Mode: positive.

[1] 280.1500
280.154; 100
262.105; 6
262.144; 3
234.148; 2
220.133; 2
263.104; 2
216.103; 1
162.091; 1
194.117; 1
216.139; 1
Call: Unassigned. Observed at 1.4 min.

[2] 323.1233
323.123; 100 = C15H19N2O6+ (precursor)
305.112; 32 = C15H17N2O5+ loss of H2O
261.148; 23
305.149; 12
261.123; 11 = C14H17N2O3+ loss of CH2O3
277.118; 8 = C14H17N2O4+ loss of CH2O2
243.139; 8
287.101; 6
259.107; 4 = C14H15N2O3+ loss of CH2O2 + H2O
306.097; 4 = C15H16NO6+ loss of NH3
Call: Composition C15H19N2O6+; not identified further. (p = 0.99). Observed at 1.8 min.

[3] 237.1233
237.124; 100 = C12H17N2O3+ (precursor)
219.112; 23 = C12H15N2O2+ loss of H2O
191.118; 6 = C11H15N2O+ loss of CH2O2
219.080; 6
87.044; 5 = C4H7O2+
220.096; 5 = C12H14NO3+ loss of NH3
160.068; 5
219.150; 4
201.102; 3 = C12H13N2O+ loss of 2 H2O
177.103; 3 = C10H13N2O+ loss of C2H4O2
Call: Composition C12H17N2O3+; not identified further. (p = 0.99). Observed at 2.0 min.

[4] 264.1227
264.123; 100 = C14H18NO4+ (precursor)
246.112; 28 = C14H16NO3+ loss of H2O
218.117; 9 = C13H16NO2+ loss of CH2O2
247.096; 4 = C14H15O4+ loss of NH3
228.102; 4 = C14H14NO2+ loss of 2 H2O
246.149; 3
200.106; 2 = C13H14NO+ loss of CH2O2 + H2O
160.112; 2 = C11H14N+
220.133; 2 = C13H18NO2+ loss of CO2
211.095; 1 = C11H15O4+ loss of C3H3N
Call: Composition C14H18NO4+; not identified further. (p = 1.00). Observed at 2.1 min.

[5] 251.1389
251.139; 100 = C13H19N2O3+ (precursor)
233.128; 26 = C13H17N2O2+ loss of H2O
233.092; 23
215.118; 10 = C13H15N2O+ loss of 2 H2O
189.138; 4 = C12H17N2+ loss of CH2O3
234.112; 4 = C13H16NO3+ loss of NH3
205.134; 3 = C12H17N2O+ loss of CH2O2
206.117; 3 = C12H16NO2+ loss of CH3NO
190.086; 3 = C11H12NO2+ loss of C2H7NO
219.113; 3 = C12H15N2O2+ loss of CH4O
Call: Composition C13H19N2O3+; not identified further. (p = 0.95). Observed at 2.2 min.

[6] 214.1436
214.143; 100 = C11H20NO3+ (precursor)
196.133; 28 = C11H18NO2+ loss of H2O
136.112; 26 = C9H14N+ loss of C2H6O3
119.085; 17 = C9H11+ loss of C2H9NO3
154.122; 14 = C9H16NO+ loss of C2H4O2
133.101; 10 = C10H13+ loss of CH7NO3
196.096; 9
196.060; 8
142.086; 7 = C7H12NO2+ loss of C4H8O
178.122; 5 = C11H16NO+ loss of 2 H2O
Call: Composition C11H20NO3+; not identified further. (p = 1.00). Observed at 2.2 min.

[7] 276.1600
276.159; 100 = C16H22NO3+ (precursor)
258.149; 4 = C16H20NO2+ loss of H2O
241.107; 3
223.096; 3
241.070; 3
85.028; 2 = C4H5O2+
113.059; 2 = C6H9O2+
195.064; 2
213.076; 2
223.060; 2
Call: Composition C16H22NO3+; not identified further. (p = 0.97). Observed at 2.3 min.

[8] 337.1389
337.139; 100 = C16H21N2O6+ (precursor)
319.128; 35 = C16H19N2O5+ loss of H2O
301.117; 12 = C16H17N2O4+ loss of 2 H2O
291.133; 6 = C15H19N2O4+ loss of CH2O2
319.091; 5
275.138; 4 = C15H19N2O3+ loss of CH2O3
320.114; 4
273.122; 4
319.165; 4
302.099; 3
Call: Likely formula C16H20N2O6 ([M+H]+, ion C16H21N2O6+). (p = 0.77). Observed at 2.3 min.

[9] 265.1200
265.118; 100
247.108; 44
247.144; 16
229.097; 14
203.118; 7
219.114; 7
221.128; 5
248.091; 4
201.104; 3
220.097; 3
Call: No annotation. Observed at 2.3 min.

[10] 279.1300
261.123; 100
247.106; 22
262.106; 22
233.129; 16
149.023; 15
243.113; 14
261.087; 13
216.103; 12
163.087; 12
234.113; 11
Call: Not annotated. Observed at 2.3 min.

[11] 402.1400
367.102; 100 = C17H19O9+ loss of H2O + NH3
349.091; 65 = C17H17O8+ loss of 2 H2O + NH3
321.097; 61 = C16H17O7+ loss of CH7NO3
349.129; 49
303.085; 44 = C16H15O6+ loss of CH9NO4
385.110; 43
367.140; 38
303.122; 37
275.091; 33 = C15H15O5+
331.080; 32 = C17H15O7+ loss of H9NO3
Call: Likely formula C17H20O10 ([M+NH4]+, ion C17H24NO10+). (p = 0.98). Observed at 2.3 min.

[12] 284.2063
239.149; 100 = C10H23O6+ loss of C2H7N
89.060; 59 = C4H9O2+
133.086; 57 = C6H13O3+
103.039; 38 = C4H7O3+
266.175; 21
221.102; 21
266.103; 14
103.075; 12 = C5H11O2+
177.112; 10
87.044; 10 = C4H7O2+
Call: Likely formula C12H26O6 ([M+NH4]+, ion C12H30NO6+). (p = 0.90). Observed at 2.4 min.

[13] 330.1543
312.143; 100 = C15H22NO6+ loss of H2O
266.138; 73 = C14H20NO4+ loss of CH2O2 + H2O
248.127; 59 = C14H18NO3+ loss of CH6O4
295.080; 53
295.117; 48 = C15H19O6+ loss of H2O + NH3
294.133; 48 = C15H20NO5+ loss of 2 H2O
277.106; 35 = C15H17O5+ loss of 2 H2O + NH3
313.092; 34
202.122; 28 = C13H16NO+
312.107; 28
Call: Composition C15H24NO7+; not identified further. (p = 1.00). Observed at 2.4 min.

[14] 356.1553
117.054; 100 = C5H9O3+
205.070; 64 = C8H13O6+
187.060; 63 = C8H11O5+
127.039; 54 = C6H7O3+
135.065; 47 = C5H11O4+
85.028; 24 = C4H5O2+
145.049; 19 = C6H9O4+
109.028; 18 = C6H5O2+
133.049; 17 = C5H9O4+
99.044; 14 = C5H7O2+
Call: Likely formula C13H22O10 ([M+NH4]+, ion C13H26NO10+). Likely class: Glycerolipids. (p = 1.00). Observed at 2.5 min.

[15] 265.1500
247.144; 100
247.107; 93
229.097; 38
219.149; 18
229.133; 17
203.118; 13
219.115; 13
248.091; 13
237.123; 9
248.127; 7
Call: Unassigned. Observed at 2.8 min.

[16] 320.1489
320.149; 100 = C17H22NO5+ (precursor)
230.154; 38 = C15H20NO+ loss of C2H2O4
302.114; 32 = C17H18O5+•
258.148; 15 = C16H20NO2+ loss of CH2O3
285.096; 12
239.091; 10 = C12H15O5+ loss of C5H7N
267.086; 10
246.149; 7 = C15H20NO2+ loss of C2H2O3
276.158; 7 = C16H22NO3+ loss of CO2
221.080; 6 = C12H13O4+ loss of C5H9NO
Call: Tentative composition C17H22NO5+. (p = 0.88). Observed at 2.8 min.

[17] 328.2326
283.174; 100 = C12H27O7+ loss of C2H7N
89.060; 89 = C4H9O2+
103.039; 83 = C4H7O3+
133.086; 69 = C6H13O3+
310.128; 23
177.112; 23 = C8H17O4+
293.102; 22
311.116; 21
265.130; 19
103.075; 16 = C5H11O2+
Call: Likely formula C14H30O7 ([M+NH4]+, ion C14H34NO7+). (p = 0.93). Observed at 2.8 min.

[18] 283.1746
89.060; 100 = C4H9O2+ (piece *CCOCCO)
133.086; 47 = C6H13O3+ (piece *CCOCCOCCO)
177.112; 10 = C8H17O4+ (piece *CCOCCOCCOCCO)
265.118; 3
195.123; 2
239.149; 2 = C10H23O6+ loss of C2H4O
87.044; 2 = C4H7O2+
Call: [M+H]+ of Hexaethylene glycol (C12H26O7); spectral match. C(CO)OCCOCCOCCOCCOCCO. Belongs to Organic oxygen compounds > Organooxygen compounds. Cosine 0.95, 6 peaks. Co-elutes with scan 17, which gives this ion as a fragment: possibly formed in the source. Observed at 2.9 min.

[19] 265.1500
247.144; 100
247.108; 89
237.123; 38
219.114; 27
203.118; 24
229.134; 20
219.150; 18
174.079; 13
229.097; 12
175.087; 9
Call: Unknown. Observed at 2.9 min.

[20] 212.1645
212.164; 100 = C12H22NO2+ (precursor)
84.081; 14 = C5H10N+
194.081; 11
166.086; 5
194.116; 5
194.153; 4 = C12H20NO+ loss of H2O
124.076; 2 = C7H10NO+ loss of C5H12O
138.091; 2 = C8H12NO+ loss of C4H10O
152.070; 2
152.106; 2 = C9H14NO+ loss of C3H8O
Call: Composition C12H22NO2+; not identified further. (p = 0.99). Observed at 2.9 min.
